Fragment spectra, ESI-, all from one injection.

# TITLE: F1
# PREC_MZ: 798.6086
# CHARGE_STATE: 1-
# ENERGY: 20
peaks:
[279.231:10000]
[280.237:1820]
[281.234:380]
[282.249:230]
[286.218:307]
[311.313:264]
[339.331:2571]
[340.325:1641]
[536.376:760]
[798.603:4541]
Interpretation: C45H85NO8P-; most likely C45H86NO8P as [M-H]-. No structure assigned. (p = 0.99). tR 5.5 min.
Peaks:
279.231 C18H31O2-
536.376 C27H55NO7P-
798.603 precursor

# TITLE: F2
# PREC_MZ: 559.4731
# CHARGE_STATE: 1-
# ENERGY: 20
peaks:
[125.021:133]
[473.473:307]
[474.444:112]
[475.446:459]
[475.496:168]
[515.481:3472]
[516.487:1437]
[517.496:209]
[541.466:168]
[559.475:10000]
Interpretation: C36H63O4-; most likely C36H64O4 as [M-H]-. No structure assigned. Class: Organooxygen compounds. (p = 0.98). tR 6.1 min.
Peaks:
473.473 C33H61O- (C3H2O3 lost)
515.481 C35H63O2- (CO2 lost)
541.466 C36H61O3- (H2O lost)
559.475 precursor

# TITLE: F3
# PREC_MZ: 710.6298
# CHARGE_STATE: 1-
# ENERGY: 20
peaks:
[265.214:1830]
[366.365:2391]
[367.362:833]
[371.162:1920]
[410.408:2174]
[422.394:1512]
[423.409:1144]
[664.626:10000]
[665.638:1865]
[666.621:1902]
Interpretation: Ion formula C43H84NO6-; adduct and structure open. Class: Sphingolipids. (p = 0.99). tR 5.9 min.
Peaks:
664.626 C42H82NO4- (CH2O2 lost)

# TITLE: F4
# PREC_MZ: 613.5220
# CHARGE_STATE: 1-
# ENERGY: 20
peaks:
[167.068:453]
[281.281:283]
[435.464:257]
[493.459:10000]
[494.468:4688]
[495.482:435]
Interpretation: C40H69O4-; most likely C40H70O4 as [M-H]-. No structure assigned. (p = 0.97). tR 5.0 min.
Peaks:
493.459 C32H61O3-
495.482 C32H63O3-

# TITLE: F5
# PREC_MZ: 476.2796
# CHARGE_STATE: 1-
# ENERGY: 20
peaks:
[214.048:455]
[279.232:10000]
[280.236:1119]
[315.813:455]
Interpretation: C23H43NO7P-; most likely C23H44NO7P as [M-H]-. No structure assigned. Class: Glycerophospholipids. (p = 0.98). tR 1.6 min.
Peaks:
214.048 C5H13NO6P-
279.232 C18H31O2-

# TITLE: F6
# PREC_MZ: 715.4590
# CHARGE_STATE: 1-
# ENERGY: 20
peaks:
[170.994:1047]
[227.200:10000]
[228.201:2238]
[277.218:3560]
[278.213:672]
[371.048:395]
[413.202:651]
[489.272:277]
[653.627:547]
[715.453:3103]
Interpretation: Lipid PG 14:0_18:3 (C38H69O10P, [M-H]-), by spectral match. Belongs to phosphatidylglycerol (or its isomer BMP). tR 3.3 min.
Peaks:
227.200 C14H27O2-
277.218 C18H29O2-
715.453 precursor

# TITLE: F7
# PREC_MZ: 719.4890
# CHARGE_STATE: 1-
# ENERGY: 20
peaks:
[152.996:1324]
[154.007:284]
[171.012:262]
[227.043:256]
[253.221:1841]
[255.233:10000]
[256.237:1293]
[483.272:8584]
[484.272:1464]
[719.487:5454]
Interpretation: C38H72O10P-; most likely C38H73O10P as [M-H]-. No structure assigned. Class: Glycerophospholipids. (p = 0.98). tR 3.9 min.
Peaks:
152.996 C3H6O5P-
255.233 C16H31O2-
483.272 C22H44O9P-
719.487 precursor

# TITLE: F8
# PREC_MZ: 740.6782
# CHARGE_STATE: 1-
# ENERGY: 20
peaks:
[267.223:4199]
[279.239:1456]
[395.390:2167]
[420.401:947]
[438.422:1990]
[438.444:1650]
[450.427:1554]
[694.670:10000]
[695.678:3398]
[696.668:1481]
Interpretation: Ion formula C45H90NO6-; adduct and structure open. Class: Sphingolipids. (p = 1.00). tR 6.6 min.
Peaks:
395.390 C26H51O2-
694.670 C44H88NO4- (CH2O2 lost)

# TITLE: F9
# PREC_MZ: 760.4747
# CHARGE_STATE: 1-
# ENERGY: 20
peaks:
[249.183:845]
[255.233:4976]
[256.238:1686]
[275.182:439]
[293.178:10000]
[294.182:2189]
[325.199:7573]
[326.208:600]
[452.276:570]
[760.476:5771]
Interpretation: C39H71NO11P-; most likely C39H72NO11P as [M-H]-. No structure assigned. Class: Glycerophospholipids. (p = 0.95). tR 2.8 min.
Peaks:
255.233 C16H31O2-
275.182 C21H23-
293.178 C17H25O4-
326.208 C14H33NO5P-
452.276 C21H43NO7P-
760.476 precursor

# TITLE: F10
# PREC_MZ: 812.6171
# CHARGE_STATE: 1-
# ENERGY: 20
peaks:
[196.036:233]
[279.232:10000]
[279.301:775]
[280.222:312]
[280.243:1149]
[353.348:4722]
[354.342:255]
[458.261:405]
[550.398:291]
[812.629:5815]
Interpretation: C46H87NO8P-; most likely C46H88NO8P as [M-H]-. No structure assigned. Class: Glycerophospholipids. (p = 0.97). tR 5.8 min.
Peaks:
279.232 C18H31O2-

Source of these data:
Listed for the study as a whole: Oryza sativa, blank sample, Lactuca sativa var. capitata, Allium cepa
MS platform: Waters Xevo G2 Q-Tof
This injection: tissue: leaf, stem; organism: Allium fistulosum; growth med: soil (promix and vermiculite); cultivar: White star
Data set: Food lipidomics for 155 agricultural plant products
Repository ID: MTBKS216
